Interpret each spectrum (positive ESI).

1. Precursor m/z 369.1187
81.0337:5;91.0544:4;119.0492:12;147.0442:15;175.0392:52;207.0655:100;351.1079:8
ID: Ion formula C17H21O9+; adduct and structure open. Confidence 1.00. RT = 2.5 min.
Fragment ions: 351.1079 C17H19O8+ loss of H2O; 207.0655 C11H11O4+; 175.0392 C10H7O3+; 147.0442 C9H7O2+; 119.0492 C8H7O+; 91.0544 C7H7+; 81.0337 C5H5O+

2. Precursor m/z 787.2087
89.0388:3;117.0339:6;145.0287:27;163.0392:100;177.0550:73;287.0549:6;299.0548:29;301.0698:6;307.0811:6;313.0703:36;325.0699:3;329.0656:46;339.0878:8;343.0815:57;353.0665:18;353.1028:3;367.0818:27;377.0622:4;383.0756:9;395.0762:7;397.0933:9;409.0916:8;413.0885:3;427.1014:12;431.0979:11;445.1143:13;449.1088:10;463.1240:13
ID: C37H39O19+; most likely C37H38O19 as [M+H]+. No structure assigned. Confidence 0.98. RT = 2.5 min.
Fragment ions: 463.1240 C22H23O11+; 449.1088 C21H21O11+; 445.1143 C22H21O10+; 431.0979 C21H19O10+; 427.1014 C22H19O9+; 409.0916 C22H17O8+; 397.0933 C21H17O8+; 395.0762 C21H15O8+; 383.0756 C20H15O8+; 367.0818 C20H15O7+; 353.0665 C19H13O7+; 343.0815 C18H15O7+; 339.0878 C19H15O6+; 329.0656 C17H13O7+; 313.0703 C17H13O6+; 307.0811 C15H15O7+; 301.0698 C16H13O6+; 299.0548 C16H11O6+; 287.0549 C15H11O6+; 177.0550 C10H9O3+; 163.0392 C9H7O3+; 145.0287 C9H5O2+; 117.0339 C8H5O+
Chance of each structure for C37H38O19 [M+H]+: 0.09 COc1cc(-c2cc(=O)c3c(O)c(C4OC(CO)C(O)C(O)C4OC4OC(COC(=O)C=Cc5ccc(O)c(O)c5)C(O)C(O)C4O)c(O)cc3o2)ccc1O (in silico); 0.06 COc1cc2oc(-c3ccc(O)c(O)c3)cc(=O)c2c(O)c1C1OC(CO)C(O)C(O)C1OC1OC(COC(=O)C=Cc2ccc(O)c(O)c2)C(O)C(O)C1O (in silico); 0.85 not listed

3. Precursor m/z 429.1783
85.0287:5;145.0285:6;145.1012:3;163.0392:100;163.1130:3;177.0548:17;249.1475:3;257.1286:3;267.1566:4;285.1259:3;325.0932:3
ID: Not annotated. RT = 2.5 min

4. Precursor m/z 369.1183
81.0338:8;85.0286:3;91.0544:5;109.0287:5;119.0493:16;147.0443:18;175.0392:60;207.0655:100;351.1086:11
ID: Ion formula C17H21O9+; adduct and structure open. Confidence 1.00. RT = 2.6 min.
Fragment ions: 351.1086 C17H19O8+ loss of H2O; 207.0655 C11H11O4+; 175.0392 C10H7O3+; 147.0443 C9H7O2+; 119.0493 C8H7O+; 109.0287 C6H5O2+; 91.0544 C7H7+; 81.0338 C5H5O+

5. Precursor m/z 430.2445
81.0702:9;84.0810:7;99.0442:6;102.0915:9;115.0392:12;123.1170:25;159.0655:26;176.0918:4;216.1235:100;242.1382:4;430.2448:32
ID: Ion formula C21H36NO8+; adduct and structure open. Confidence 0.99. RT = 2.6 min.
Fragment ions: 430.2448 precursor; 216.1235 C10H18NO4+; 159.0655 C7H11O4+; 123.1170 C9H15+; 115.0392 C5H7O3+; 102.0915 C5H12NO+; 99.0442 C5H7O2+; 84.0810 C5H10N+; 81.0702 C6H9+

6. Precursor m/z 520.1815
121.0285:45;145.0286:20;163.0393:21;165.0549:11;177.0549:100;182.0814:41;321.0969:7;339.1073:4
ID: C25H30NO11+; most likely C25H29NO11 as [M+H]+. No structure assigned. Confidence 0.98. RT = 2.6 min.
Fragment ions: 339.1073 C16H19O8+; 321.0969 C16H17O7+; 182.0814 C9H12NO3+; 177.0549 C10H9O3+; 165.0549 C9H9O3+; 163.0393 C9H7O3+; 145.0286 C9H5O2+; 121.0285 C7H5O2+

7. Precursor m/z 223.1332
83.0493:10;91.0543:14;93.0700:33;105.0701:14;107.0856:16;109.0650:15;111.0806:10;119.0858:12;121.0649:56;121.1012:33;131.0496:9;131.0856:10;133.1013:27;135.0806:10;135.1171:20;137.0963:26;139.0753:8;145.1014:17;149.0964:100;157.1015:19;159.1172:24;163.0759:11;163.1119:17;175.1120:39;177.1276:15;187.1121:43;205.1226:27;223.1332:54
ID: Ion formula C13H19O3+; adduct and structure open. Confidence 1.00. RT = 2.6 min.
Fragment ions: 223.1332 precursor; 205.1226 C13H17O2+ loss of H2O; 187.1121 C13H15O+ loss of 2 H2O; 177.1276 C12H17O+ loss of CH2O2; 175.1120 C12H15O+ loss of CH4O2; 163.1119 C11H15O+ loss of C2H4O2; 163.0759 C10H11O2+ loss of C3H8O; 159.1172 C12H15+ loss of CH2O2 + H2O; 157.1015 C12H13+ loss of CH6O3; 149.0964 C10H13O+ loss of C3H6O2; 145.1014 C11H13+ loss of C2H6O3; 139.0753 C8H11O2+ loss of C5H8O; 137.0963 C9H13O+ loss of C4H6O2; 135.1171 C10H15+ loss of C3H4O3; 135.0806 C9H11O+ loss of C4H8O2; 133.1013 C10H13+ loss of C3H6O3; 131.0856 C10H11+ loss of C3H8O3; 121.1012 C9H13+; 121.0649 C8H9O+; 119.0858 C9H11+; 111.0806 C7H11O+; 109.0650 C7H9O+; 107.0856 C8H11+; 105.0701 C8H9+; 93.0700 C7H9+; 91.0543 C7H7+; 83.0493 C5H7O+

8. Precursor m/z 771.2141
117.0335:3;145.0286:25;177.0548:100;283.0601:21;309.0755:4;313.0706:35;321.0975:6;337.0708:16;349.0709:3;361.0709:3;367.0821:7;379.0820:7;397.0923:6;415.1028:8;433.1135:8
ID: Ion formula C37H39O18+; adduct and structure open. Confidence 1.00. RT = 2.7 min.
Fragment ions: 433.1135 C21H21O10+; 415.1028 C21H19O9+; 397.0923 C21H17O8+; 379.0820 C21H15O7+; 367.0821 C20H15O7+; 337.0708 C19H13O6+; 321.0975 C16H17O7+; 313.0706 C17H13O6+; 283.0601 C16H11O5+; 177.0548 C10H9O3+; 145.0286 C9H5O2+

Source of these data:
Organism or sample type: Cucumis melo
MS platform: Q Exactive
Run details: material: leaf 3; treatment: Pseudomonas 1606 and 3610 together
Study: bacterized plants
Accession: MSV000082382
